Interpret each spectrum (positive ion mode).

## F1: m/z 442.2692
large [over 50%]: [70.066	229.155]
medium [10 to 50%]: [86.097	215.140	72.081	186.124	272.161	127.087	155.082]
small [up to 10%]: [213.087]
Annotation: C20H36N5O6+; most likely C20H35N5O6 as [M+H]+. No structure assigned. Confidence 0.96. RT 2.1 min.
Peaks:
272.161 C12H22N3O4+ loss of C8H14N2O2
229.155 C11H21N2O3+
215.140 C10H19N2O3+
213.087 C9H13N2O4+
186.124 C8H16N3O2+
155.082 C7H11N2O2+
127.087 C6H11N2O+
86.097 C5H12N+
72.081 C4H10N+
70.066 C4H8N+
Possible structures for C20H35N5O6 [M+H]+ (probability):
CCC(C)C(NC(=O)C1CCCN1C(=O)C(NC(=O)C(N)CC(N)=O)C(C)C)C(=O)O (in silico): 0.10
CC(C)CC(NC(=O)C1CCCN1C(=O)C(NC(=O)C(N)CC(N)=O)C(C)C)C(=O)O (in silico): 0.05
not listed: 0.85

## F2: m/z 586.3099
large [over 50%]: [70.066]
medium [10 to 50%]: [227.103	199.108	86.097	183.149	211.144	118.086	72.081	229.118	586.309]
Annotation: C26H44N5O10+; most likely C26H43N5O10 as [M+H]+. No structure assigned. Likely class: Polypeptides. Confidence 0.99. RT 2.1 min.
Peaks:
586.309 C26H44N5O10+ precursor
229.118 C10H17N2O4+
227.103 C10H15N2O4+
211.144 C11H19N2O2+
199.108 C9H15N2O3+
183.149 C10H19N2O+
118.086 C5H12NO2+
86.097 C5H12N+
72.081 C4H10N+
70.066 C4H8N+
Possible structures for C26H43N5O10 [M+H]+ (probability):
CC(C)CC(N)C(=O)N1CCCC1C(=O)NC(CCC(=O)O)C(=O)NC(CCC(=O)O)C(=O)NC(C(=O)O)C(C)C: 0.07
CCC(C)C(N)C(=O)N1CCCC1C(=O)NC(CCC(=O)O)C(=O)NC(CCC(=O)O)C(=O)NC(C(=O)O)C(C)C (in silico): 0.03
not listed: 0.90

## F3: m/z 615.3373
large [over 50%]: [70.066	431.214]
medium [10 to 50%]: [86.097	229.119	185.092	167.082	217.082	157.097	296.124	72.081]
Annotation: C27H47N6O10+; most likely C27H46N6O10 as [M+H]+. No structure assigned. Confidence 0.92. RT 2.1 min.
Peaks:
431.214 C18H31N4O8+ loss of C9H16N2O2
296.124 C13H18N3O5+
229.119 C10H17N2O4+
185.092 C8H13N2O3+
167.082 C8H11N2O2+
157.097 C7H13N2O2+
86.097 C5H12N+
72.081 C4H10N+
70.066 C4H8N+

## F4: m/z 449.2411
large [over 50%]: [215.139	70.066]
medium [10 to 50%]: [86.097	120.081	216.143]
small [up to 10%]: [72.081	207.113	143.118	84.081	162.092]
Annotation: C22H33N4O6+; most likely C22H32N4O6 as [M+H]+. No structure assigned. Confidence 1.00. RT 2.1 min.
Peaks:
215.139 C10H19N2O3+
207.113 C11H15N2O2+
162.092 C10H12NO+
143.118 C7H15N2O+
86.097 C5H12N+
84.081 C5H10N+
72.081 C4H10N+
70.066 C4H8N+
Possible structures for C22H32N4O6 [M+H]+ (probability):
CC(C)C(NC(=O)C1CCCN1C(=O)C(CO)NC(=O)C(N)Cc1ccccc1)C(=O)O (in silico): 0.17
CC(C)C(NC(=O)C1CCCN1C(=O)C(Cc1ccccc1)NC(=O)C(N)CO)C(=O)O (in silico): 0.03
not listed: 0.80

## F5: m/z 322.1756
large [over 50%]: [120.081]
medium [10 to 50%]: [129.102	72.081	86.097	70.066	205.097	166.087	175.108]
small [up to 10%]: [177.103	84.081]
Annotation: C16H24N3O4+; most likely C16H23N3O4 as [M+H]+. No structure assigned. Confidence 0.98. RT 2.1 min.
Peaks:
205.097 C11H13N2O2+ loss of C5H11NO2
177.103 C10H13N2O+ loss of C6H11NO3
175.108 C7H15N2O3+ loss of C9H9NO
166.087 C9H12NO2+ loss of C7H12N2O2
129.102 C6H13N2O+ loss of C10H11NO3
86.097 C5H12N+
84.081 C5H10N+
72.081 C4H10N+
70.066 C4H8N+

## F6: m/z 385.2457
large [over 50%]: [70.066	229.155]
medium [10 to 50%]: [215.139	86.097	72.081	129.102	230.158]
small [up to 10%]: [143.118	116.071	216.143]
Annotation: C18H33N4O5+; most likely C18H32N4O5 as [M+H]+. No structure assigned. Confidence 0.99. RT 2.2 min.
Peaks:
229.155 C11H21N2O3+ loss of C7H12N2O2
215.139 C10H19N2O3+ loss of C8H14N2O2
143.118 C7H15N2O+
129.102 C6H13N2O+
116.071 C5H10NO2+
86.097 C5H12N+
72.081 C4H10N+
70.066 C4H8N+
Possible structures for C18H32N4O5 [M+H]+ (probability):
CC(C)CC(NC(=O)C1CCCN1C(=O)CNC(=O)C(N)C(C)C)C(=O)O (in silico): 0.04
CCC(C)C(NC(=O)C1CCCN1C(=O)CNC(=O)C(N)C(C)C)C(=O)O (in silico): 0.04
CCC(C)C(NC(=O)C1CCCN1C(=O)C(NC(=O)CN)C(C)C)C(=O)O (in silico): 0.03
not listed: 0.89

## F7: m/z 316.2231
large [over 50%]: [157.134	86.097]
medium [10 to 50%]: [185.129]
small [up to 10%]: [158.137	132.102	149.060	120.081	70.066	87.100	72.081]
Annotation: C15H30N3O4+; most likely C15H29N3O4 as [M+H]+. No structure assigned. Confidence 1.00. RT 2.2 min.
Peaks:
185.129 C9H17N2O2+ loss of C6H13NO2
157.134 C8H17N2O+ loss of C7H13NO3
149.060 C9H9O2+ loss of C6H21N3O2
132.102 C6H14NO2+ loss of C9H16N2O2
86.097 C5H12N+
72.081 C4H10N+
70.066 C4H8N+
Possible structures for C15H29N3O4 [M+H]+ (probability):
Ala-Ile-Ile, CCC(C)C(NC(=O)C(NC(=O)C(C)N)C(C)CC)C(=O)O: 0.08
Ala-Ile-Leu, CCC(C)C(NC(=O)C(C)N)C(=O)NC(CC(C)C)C(=O)O: 0.06
Ala-Leu-Ile, CCC(C)C(NC(=O)C(CC(C)C)NC(=O)C(C)N)C(=O)O: 0.05
Ala-Leu-Leu, CC(C)CC(NC(=O)C(CC(C)C)NC(=O)C(C)N)C(=O)O: 0.03
not listed: 0.78

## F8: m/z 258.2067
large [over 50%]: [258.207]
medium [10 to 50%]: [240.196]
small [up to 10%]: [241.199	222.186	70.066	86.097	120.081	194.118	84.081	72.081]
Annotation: C14H28NO3+; most likely C14H27NO3 as [M+H]+. No structure assigned. Confidence 0.91. RT 2.2 min.
Peaks:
258.207 C14H28NO3+ precursor
240.196 C14H26NO2+ loss of H2O
222.186 C14H24NO+ loss of 2 H2O
86.097 C5H12N+ loss of C9H16O3
84.081 C5H10N+ loss of C9H18O3
72.081 C4H10N+ loss of C10H18O3
70.066 C4H8N+ loss of C10H20O3
Possible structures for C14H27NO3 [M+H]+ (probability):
CC1NC(CCCCCCCC(=O)O)CCC1O: 0.21
not listed: 0.79

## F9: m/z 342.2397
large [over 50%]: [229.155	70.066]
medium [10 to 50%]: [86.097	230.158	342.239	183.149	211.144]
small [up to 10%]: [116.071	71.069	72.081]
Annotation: diprotin A, C17H31N3O4, [M+H]+, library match (level 2). SMILES CCC(C)C(N)C(=O)N1CCCC1C(=O)NC(C(=O)O)C(C)CC Regioisomers cannot be ruled out by MS2. RT 2.2 min.
Peaks:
342.239 C17H32N3O4+ precursor
229.155 C11H21N2O3+ loss of C6H11NO
211.144 C11H19N2O2+ loss of C6H13NO2
183.149 C10H19N2O+ loss of C7H13NO3
116.071 C5H10NO2+
86.097 C5H12N+
72.081 C4H10N+
70.066 C4H8N+

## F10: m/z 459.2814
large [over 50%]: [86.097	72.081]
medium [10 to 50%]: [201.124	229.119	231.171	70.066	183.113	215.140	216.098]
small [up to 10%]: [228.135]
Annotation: C21H39N4O7+; most likely C21H38N4O7 as [M+H]+. No structure assigned. Confidence 0.97. RT 2.2 min.
Peaks:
231.171 C11H23N2O3+
229.119 C10H17N2O4+
228.135 C10H18N3O3+
216.098 C8H14N3O4+
215.140 C10H19N2O3+
201.124 C9H17N2O3+
183.113 C9H15N2O2+
86.097 C5H12N+
72.081 C4H10N+
70.066 C4H8N+
Possible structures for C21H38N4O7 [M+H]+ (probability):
CC(C)CC(NC(=O)C(NC(=O)C(N)CCC(=O)O)C(C)C)C(=O)NC(C(=O)O)C(C)C (in silico): 0.16
not listed: 0.84

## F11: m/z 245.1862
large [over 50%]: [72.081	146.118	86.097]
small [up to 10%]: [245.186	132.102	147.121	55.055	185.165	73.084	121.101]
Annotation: Ion formula C12H25N2O3+; adduct and structure open. Likely class: Carboxylic acids and derivatives. Confidence 1.00. RT 2.2 min.
Peaks:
245.186 C12H25N2O3+ precursor
185.165 C10H21N2O+ loss of C2H4O2
146.118 C7H16NO2+ loss of C5H9NO
132.102 C6H14NO2+ loss of C6H11NO
86.097 C5H12N+ loss of C7H13NO3
72.081 C4H10N+ loss of C8H15NO3
55.055 C4H7+ loss of C8H18N2O3

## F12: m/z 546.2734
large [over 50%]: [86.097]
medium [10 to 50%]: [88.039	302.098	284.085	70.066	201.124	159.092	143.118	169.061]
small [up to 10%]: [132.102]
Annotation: C23H40N5O10+; most likely C23H39N5O10 as [M+H]+. No structure assigned. Confidence 0.99. RT 2.3 min.
Peaks:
302.098 C11H16N3O7+
201.124 C9H17N2O3+
169.061 C7H9N2O3+
159.092 C10H11N2+
143.118 C7H15N2O+
132.102 C6H14NO2+
88.039 C3H6NO2+
86.097 C5H12N+
70.066 C4H8N+

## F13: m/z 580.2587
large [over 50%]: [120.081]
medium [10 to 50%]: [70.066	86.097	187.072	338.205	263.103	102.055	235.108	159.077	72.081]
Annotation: C26H38N5O10+; most likely C26H37N5O10 as [M+H]+. No structure assigned. Confidence 0.97. RT 2.3 min.
Peaks:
263.103 C13H15N2O4+
235.108 C12H15N2O3+
187.072 C7H11N2O4+
159.077 C6H11N2O3+
102.055 C4H8NO2+
86.097 C5H12N+
72.081 C4H10N+
70.066 C4H8N+

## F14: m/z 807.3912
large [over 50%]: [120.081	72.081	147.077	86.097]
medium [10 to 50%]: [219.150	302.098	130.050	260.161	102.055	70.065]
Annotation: C36H55N8O13+; most likely C36H54N8O13 as [M+H]+. No structure assigned. Confidence 0.94. RT 2.3 min.
Peaks:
260.161 C11H22N3O4+
219.150 C13H19N2O+
147.077 C5H11N2O3+
130.050 C5H8NO3+
102.055 C4H8NO2+
86.097 C5H12N+
72.081 C4H10N+
70.065 C4H8N+

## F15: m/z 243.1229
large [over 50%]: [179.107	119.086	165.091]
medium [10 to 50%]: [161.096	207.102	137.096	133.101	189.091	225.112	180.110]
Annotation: C12H19O5+; most likely C12H18O5 as [M+H]+. No structure assigned. Confidence 0.88. RT 2.3 min.
Peaks:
225.112 C12H17O4+ loss of H2O
207.102 C12H15O3+ loss of 2 H2O
189.091 C12H13O2+ loss of 3 H2O
179.107 C11H15O2+ loss of CH2O2 + H2O
165.091 C10H13O2+ loss of C2H6O3
161.096 C11H13O+ loss of CH6O4
137.096 C9H13O+ loss of C3H6O4
133.101 C10H13+ loss of C2H6O5
119.086 C9H11+ loss of C3H8O5

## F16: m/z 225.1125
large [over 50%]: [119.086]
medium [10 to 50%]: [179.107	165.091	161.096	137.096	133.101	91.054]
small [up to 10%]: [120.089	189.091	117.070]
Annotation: C12H17O4+; most likely C12H16O4 as [M+H]+. No structure assigned. Confidence 0.72. RT 2.3 min.
Peaks:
189.091 C12H13O2+ loss of 2 H2O
179.107 C11H15O2+ loss of CH2O2
165.091 C10H13O2+ loss of C2H4O2
161.096 C11H13O+ loss of CH2O2 + H2O
137.096 C9H13O+ loss of C3H4O3
133.101 C10H13+ loss of C2H4O4
119.086 C9H11+ loss of C3H6O4
117.070 C9H9+ loss of C3H8O4
91.054 C7H7+ loss of C5H10O4

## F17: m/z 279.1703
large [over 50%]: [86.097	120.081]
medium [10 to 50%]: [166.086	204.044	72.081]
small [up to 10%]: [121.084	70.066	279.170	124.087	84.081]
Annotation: Level 2: H-Leu-Phe-OH | C15H22N2O3 | [M+H]+ | CC(C)CC(N)C(=O)NC(Cc1ccccc1)C(=O)O Regioisomers cannot be ruled out by MS2. RT 2.3 min.
Peaks:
279.170 C15H23N2O3+ precursor
166.086 C9H12NO2+ loss of C6H11NO
86.097 C5H12N+ loss of C10H11NO3
84.081 C5H10N+ loss of C10H13NO3
72.081 C4H10N+
70.066 C4H8N+

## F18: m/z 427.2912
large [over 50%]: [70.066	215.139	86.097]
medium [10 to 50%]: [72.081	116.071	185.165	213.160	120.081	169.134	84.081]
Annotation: C21H39N4O5+; most likely C21H38N4O5 as [M+H]+. No structure assigned. Confidence 0.98. RT 2.3 min.
Peaks:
215.139 C10H19N2O3+
213.160 C11H21N2O2+
185.165 C10H21N2O+
169.134 C9H17N2O+
116.071 C5H10NO2+
86.097 C5H12N+
84.081 C5H10N+
72.081 C4H10N+
70.066 C4H8N+

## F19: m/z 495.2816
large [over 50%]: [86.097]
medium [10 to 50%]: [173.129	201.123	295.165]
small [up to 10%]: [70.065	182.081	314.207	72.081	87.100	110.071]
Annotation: C24H39N4O7+; most likely C24H38N4O7 as [M+H]+. No structure assigned. Likely class: Polypeptides. Confidence 0.99. RT 2.4 min.
Peaks:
314.207 C15H28N3O4+ loss of C9H11NO3
295.165 C15H23N2O4+
201.123 C9H17N2O3+
182.081 C9H12NO3+
173.129 C8H17N2O2+
110.071 C5H8N3+
86.097 C5H12N+
72.081 C4H10N+
70.065 C4H8N+
Possible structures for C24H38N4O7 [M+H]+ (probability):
CCC(C)C(NC(=O)C(N)CO)C(=O)NC(C(=O)NC(Cc1ccc(O)cc1)C(=O)O)C(C)CC (in silico): 0.06
CCC(C)C(NC(=O)C(N)CO)C(=O)NC(CC(C)C)C(=O)NC(Cc1ccc(O)cc1)C(=O)O (in silico): 0.04
not listed: 0.90

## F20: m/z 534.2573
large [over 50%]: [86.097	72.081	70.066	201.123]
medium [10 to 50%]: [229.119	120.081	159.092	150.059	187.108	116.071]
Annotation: C22H40N5O8S+; most likely C22H39N5O8S as [M+H]+. No structure assigned. Confidence 0.98. RT 2.4 min.
Peaks:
229.119 C10H17N2O4+
201.123 C9H17N2O3+
187.108 C8H15N2O3+
159.092 C10H11N2+
150.059 C5H12NO2S+
116.071 C5H10NO2+
86.097 C5H12N+
72.081 C4H10N+
70.066 C4H8N+

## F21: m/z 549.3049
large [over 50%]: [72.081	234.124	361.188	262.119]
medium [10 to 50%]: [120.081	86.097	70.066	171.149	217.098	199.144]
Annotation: C26H41N6O7+; most likely C26H40N6O7 as [M+H]+. No structure assigned. Confidence 0.98. RT 2.4 min.
Peaks:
361.188 C18H25N4O4+ loss of C8H16N2O3
262.119 C13H16N3O3+
234.124 C12H16N3O2+
217.098 C12H13N2O2+
199.144 C10H19N2O2+
171.149 C9H19N2O+
86.097 C5H12N+
72.081 C4H10N+
70.066 C4H8N+
Possible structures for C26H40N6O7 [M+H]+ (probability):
CC(NC(=O)C(NC(=O)C(NC(=O)C(Cc1ccccc1)NC(=O)C(N)CC(N)=O)C(C)C)C(C)C)C(=O)O (in silico): 0.20
CC(C)CC(NC(=O)C(NC(=O)C(Cc1ccccc1)NC(=O)C(N)CC(N)=O)C(C)C)C(=O)NCC(=O)O (in silico): 0.03
not listed: 0.77

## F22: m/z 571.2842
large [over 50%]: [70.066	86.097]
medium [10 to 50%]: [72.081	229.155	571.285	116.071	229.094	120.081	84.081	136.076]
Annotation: C26H40N6NaO7+; most likely C26H40N6O7 as [M+Na]+. No structure assigned. Another ion of the same compound would help confirm this. Confidence 0.91. RT 2.4 min.
Peaks:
571.285 C26H40N6NaO7+ precursor
229.155 C11H21N2O3+
229.094 C8H13N4O4+
136.076 C8H10NO+
116.071 C5H10NO2+
86.097 C5H12N+
84.081 C5H10N+
72.081 C4H10N+
70.066 C4H8N+

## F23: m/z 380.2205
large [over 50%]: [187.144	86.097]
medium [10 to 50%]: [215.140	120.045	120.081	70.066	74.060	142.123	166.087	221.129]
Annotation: C19H30N3O5+; most likely C19H29N3O5 as [M+H]+. No structure assigned. Likely class: Polypeptides. Confidence 0.96. RT 2.4 min.
Peaks:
221.129 C12H17N2O2+ loss of C7H13NO3
215.140 C10H19N2O3+ loss of C9H11NO2
187.144 C9H19N2O2+ loss of C10H11NO3
166.087 C9H12NO2+
142.123 C8H16NO+
120.045 C7H6NO+
86.097 C5H12N+
74.060 C3H8NO+
70.066 C4H8N+
Possible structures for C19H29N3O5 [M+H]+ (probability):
Thr-Ile-Phe, CCC(C)C(NC(=O)C(N)C(C)O)C(=O)NC(Cc1ccccc1)C(=O)O: 0.44
Thr-Leu-Phe, CC(C)CC(NC(=O)C(N)C(C)O)C(=O)NC(Cc1ccccc1)C(=O)O: 0.07
not listed: 0.49

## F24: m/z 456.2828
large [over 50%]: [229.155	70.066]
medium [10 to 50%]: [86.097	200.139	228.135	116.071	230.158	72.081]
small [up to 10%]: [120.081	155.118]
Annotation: C21H38N5O6+; most likely C21H37N5O6 as [M+H]+. No structure assigned. Likely class: Polypeptides. Confidence 0.98. RT 2.4 min.
Peaks:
229.155 C11H21N2O3+
228.135 C10H18N3O3+
200.139 C9H18N3O2+
155.118 C8H15N2O+
116.071 C5H10NO2+
86.097 C5H12N+
72.081 C4H10N+
70.066 C4H8N+

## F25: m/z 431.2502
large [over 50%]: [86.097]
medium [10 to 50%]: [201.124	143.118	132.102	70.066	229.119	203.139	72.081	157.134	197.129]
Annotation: C19H35N4O7+; most likely C19H34N4O7 as [M+H]+. No structure assigned. Confidence 0.91. RT 2.4 min.
Peaks:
229.119 C10H17N2O4+
203.139 C9H19N2O3+
201.124 C9H17N2O3+
197.129 C10H17N2O2+
157.134 C8H17N2O+
143.118 C7H15N2O+
132.102 C6H14NO2+
86.097 C5H12N+
72.081 C4H10N+
70.066 C4H8N+

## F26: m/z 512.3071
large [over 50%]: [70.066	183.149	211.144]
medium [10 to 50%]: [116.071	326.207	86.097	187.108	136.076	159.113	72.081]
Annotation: C24H42N5O7+; most likely C24H41N5O7 as [M+H]+. No structure assigned. Confidence 0.99. RT 2.4 min.
Peaks:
326.207 C16H28N3O4+ loss of C8H14N2O3
211.144 C11H19N2O2+
187.108 C8H15N2O3+
183.149 C10H19N2O+
159.113 C7H15N2O2+
136.076 C8H10NO+
116.071 C5H10NO2+
86.097 C5H12N+
72.081 C4H10N+
70.066 C4H8N+
Possible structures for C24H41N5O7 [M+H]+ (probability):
CCC(C)C(NC(=O)C1CCCN1C(=O)C(NC(=O)C(N)CO)C(C)C)C(=O)N1CCCC1C(=O)O (in silico): 0.07
CC(C)CC(NC(=O)C1CCCN1C(=O)C(NC(=O)C(N)CO)C(C)C)C(=O)N1CCCC1C(=O)O (in silico): 0.06
not listed: 0.87

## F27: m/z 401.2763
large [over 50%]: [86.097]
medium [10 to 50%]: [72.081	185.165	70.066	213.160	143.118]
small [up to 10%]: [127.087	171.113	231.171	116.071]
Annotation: C19H37N4O5+; most likely C19H36N4O5 as [M+H]+. No structure assigned. Confidence 0.97. RT 2.4 min.
Peaks:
231.171 C11H23N2O3+ loss of C8H14N2O2
213.160 C11H21N2O2+ loss of C8H16N2O3
185.165 C10H21N2O+
171.113 C8H15N2O2+
143.118 C7H15N2O+
127.087 C6H11N2O+
116.071 C5H10NO2+
86.097 C5H12N+
72.081 C4H10N+
70.066 C4H8N+

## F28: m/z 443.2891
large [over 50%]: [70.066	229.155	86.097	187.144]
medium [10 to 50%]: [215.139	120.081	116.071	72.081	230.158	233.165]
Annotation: C21H39N4O6+; most likely C21H38N4O6 as [M+H]+. No structure assigned. Confidence 0.99. RT 2.4 min.
Peaks:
233.165 C14H21N2O+
229.155 C11H21N2O3+
215.139 C10H19N2O3+
187.144 C9H19N2O2+
116.071 C5H10NO2+
86.097 C5H12N+
72.081 C4H10N+
70.066 C4H8N+

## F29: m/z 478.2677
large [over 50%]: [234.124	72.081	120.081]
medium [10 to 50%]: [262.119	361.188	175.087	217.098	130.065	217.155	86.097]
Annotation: C23H36N5O6+; most likely C23H35N5O6 as [M+H]+. No structure assigned. Likely class: Polypeptides. Confidence 0.96. RT 2.5 min.
Peaks:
361.188 C18H25N4O4+ loss of C5H11NO2
262.119 C13H16N3O3+
234.124 C12H16N3O2+
217.155 C10H21N2O3+
217.098 C12H13N2O2+
175.087 C10H11N2O+
130.065 C9H8N+
86.097 C5H12N+
72.081 C4H10N+
Possible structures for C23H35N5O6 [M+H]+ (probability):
CC(C)C(NC(=O)C(NC(=O)C(Cc1ccccc1)NC(=O)C(N)CC(N)=O)C(C)C)C(=O)O (in silico): 0.22
not listed: 0.78

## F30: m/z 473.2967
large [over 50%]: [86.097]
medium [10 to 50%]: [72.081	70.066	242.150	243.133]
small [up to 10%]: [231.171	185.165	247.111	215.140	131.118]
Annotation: Ion formula C22H41N4O7+; adduct and structure open. Confidence 0.99. RT 2.5 min.
Peaks:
243.133 C11H19N2O4+
242.150 C11H20N3O3+
231.171 C11H23N2O3+
215.140 C10H19N2O3+
185.165 C10H21N2O+
131.118 C6H15N2O+
86.097 C5H12N+
72.081 C4H10N+
70.066 C4H8N+

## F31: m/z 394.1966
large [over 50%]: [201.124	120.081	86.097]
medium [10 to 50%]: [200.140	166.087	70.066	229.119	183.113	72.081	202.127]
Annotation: C19H28N3O6+; most likely C19H27N3O6 as [M+H]+. No structure assigned. Confidence 0.96. RT 2.5 min.
Peaks:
229.119 C10H17N2O4+ loss of C9H11NO2
201.124 C9H17N2O3+ loss of C10H11NO3
200.140 C9H18N3O2+ loss of C10H10O4
183.113 C9H15N2O2+
166.087 C9H12NO2+
86.097 C5H12N+
72.081 C4H10N+
70.066 C4H8N+
Possible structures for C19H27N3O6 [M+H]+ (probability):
Asp-Ile-Phe, CCC(C)C(NC(=O)C(N)CC(=O)O)C(=O)NC(Cc1ccccc1)C(=O)O: 0.52
Asp-Leu-Phe, CC(C)CC(NC(=O)C(N)CC(=O)O)C(=O)NC(Cc1ccccc1)C(=O)O: 0.07
not listed: 0.41

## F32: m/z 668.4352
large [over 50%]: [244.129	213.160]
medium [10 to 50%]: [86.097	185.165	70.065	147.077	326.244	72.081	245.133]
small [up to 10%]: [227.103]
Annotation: C32H58N7O8+; most likely C32H57N7O8 as [M+H]+. No structure assigned. Confidence 0.93. RT 2.5 min.
Peaks:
326.244 C17H32N3O3+
244.129 C10H18N3O4+
227.103 C10H15N2O4+
213.160 C11H21N2O2+
185.165 C10H21N2O+
147.077 C5H11N2O3+
86.097 C5H12N+
72.081 C4H10N+
70.065 C4H8N+

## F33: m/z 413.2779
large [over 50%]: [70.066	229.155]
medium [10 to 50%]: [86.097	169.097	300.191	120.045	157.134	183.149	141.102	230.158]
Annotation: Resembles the [M+H]+ spectrum of diprotin A (CCC(C)C(N)C(=O)N1CCCC1C(=O)NC(C(=O)O)C(C)CC, m/z 342.2387); the precursor differs by +C3H5NO. Ion C20H37N4O5+, neutral C20H36N4O5. The formula is firmer than the structure. RT 2.5 min.
Peaks:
300.191 C14H26N3O4+ loss of C6H11NO
229.155 C11H21N2O3+ loss of C9H16N2O2
183.149 C10H19N2O+
169.097 C8H13N2O2+
157.134 C8H17N2O+
141.102 C7H13N2O+
86.097 C5H12N+
70.066 C4H8N+

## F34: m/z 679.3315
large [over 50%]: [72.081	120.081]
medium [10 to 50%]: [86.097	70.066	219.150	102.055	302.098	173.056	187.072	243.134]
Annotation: C31H47N6O11+; most likely C31H46N6O11 as [M+H]+. No structure assigned. Confidence 0.91. RT 2.5 min.
Peaks:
219.150 C13H19N2O+
187.072 C7H11N2O4+
173.056 C6H9N2O4+
102.055 C4H8NO2+
86.097 C5H12N+
72.081 C4H10N+
70.066 C4H8N+

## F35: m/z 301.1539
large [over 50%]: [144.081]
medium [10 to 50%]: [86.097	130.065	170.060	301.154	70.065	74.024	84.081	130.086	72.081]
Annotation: Ion formula C17H21N2O3+; adduct and structure open. Confidence 0.99. RT 2.5 min.
Peaks:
301.154 C17H21N2O3+ precursor
170.060 C11H8NO+ loss of C6H13NO2
144.081 C10H10N+ loss of C7H11NO3
130.086 C6H12NO2+ loss of C11H9NO
130.065 C9H8N+ loss of C8H13NO3
86.097 C5H12N+
84.081 C5H10N+
74.024 C2H4NO2+
72.081 C4H10N+
70.065 C4H8N+

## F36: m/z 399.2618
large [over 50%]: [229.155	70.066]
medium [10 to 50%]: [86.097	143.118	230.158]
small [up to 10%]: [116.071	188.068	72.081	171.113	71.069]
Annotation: C19H35N4O5+; most likely C19H34N4O5 as [M+H]+. No structure assigned. Confidence 0.97. RT 2.5 min.
Peaks:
229.155 C11H21N2O3+ loss of C8H14N2O2
171.113 C8H15N2O2+
143.118 C7H15N2O+
116.071 C5H10NO2+
86.097 C5H12N+
72.081 C4H10N+
70.066 C4H8N+
Possible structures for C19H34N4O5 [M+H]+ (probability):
CCC(C)C(NC(=O)CN)C(=O)NC(C(=O)N1CCCC1C(=O)O)C(C)CC (in silico): 0.07
CCC(C)C(NC(=O)CN)C(=O)NC(CC(C)C)C(=O)N1CCCC1C(=O)O (in silico): 0.06
not listed: 0.87

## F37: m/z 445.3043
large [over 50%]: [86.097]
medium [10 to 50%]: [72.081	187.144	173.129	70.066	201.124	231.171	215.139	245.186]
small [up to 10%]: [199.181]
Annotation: C21H41N4O6+; most likely C21H40N4O6 as [M+H]+. No structure assigned. Confidence 0.95. RT 2.6 min.
Peaks:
245.186 C12H25N2O3+
231.171 C11H23N2O3+
215.139 C10H19N2O3+
201.124 C9H17N2O3+
199.181 C11H23N2O+
187.144 C9H19N2O2+
173.129 C8H17N2O2+
86.097 C5H12N+
72.081 C4H10N+
70.066 C4H8N+

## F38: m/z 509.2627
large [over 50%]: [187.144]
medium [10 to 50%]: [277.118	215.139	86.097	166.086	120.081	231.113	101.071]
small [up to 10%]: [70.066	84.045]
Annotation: C24H37N4O8+; most likely C24H36N4O8 as [M+H]+. No structure assigned. Confidence 0.95. RT 2.6 min.
Peaks:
277.118 C14H17N2O4+
231.113 C13H15N2O2+
215.139 C10H19N2O3+
187.144 C9H19N2O2+
166.086 C9H12NO2+
101.071 C4H9N2O+
86.097 C5H12N+
84.045 C4H6NO+
70.066 C4H8N+

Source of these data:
Organism or sample type: Mus musculus
MS platform: QExactive
Preparation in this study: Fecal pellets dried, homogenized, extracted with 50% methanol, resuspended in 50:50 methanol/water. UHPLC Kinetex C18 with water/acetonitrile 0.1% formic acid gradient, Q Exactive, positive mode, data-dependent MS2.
Sample metadata: strain: DBA/2J; material: feces; time: 2 weeks
Dataset: Mouse Paroxetine administration
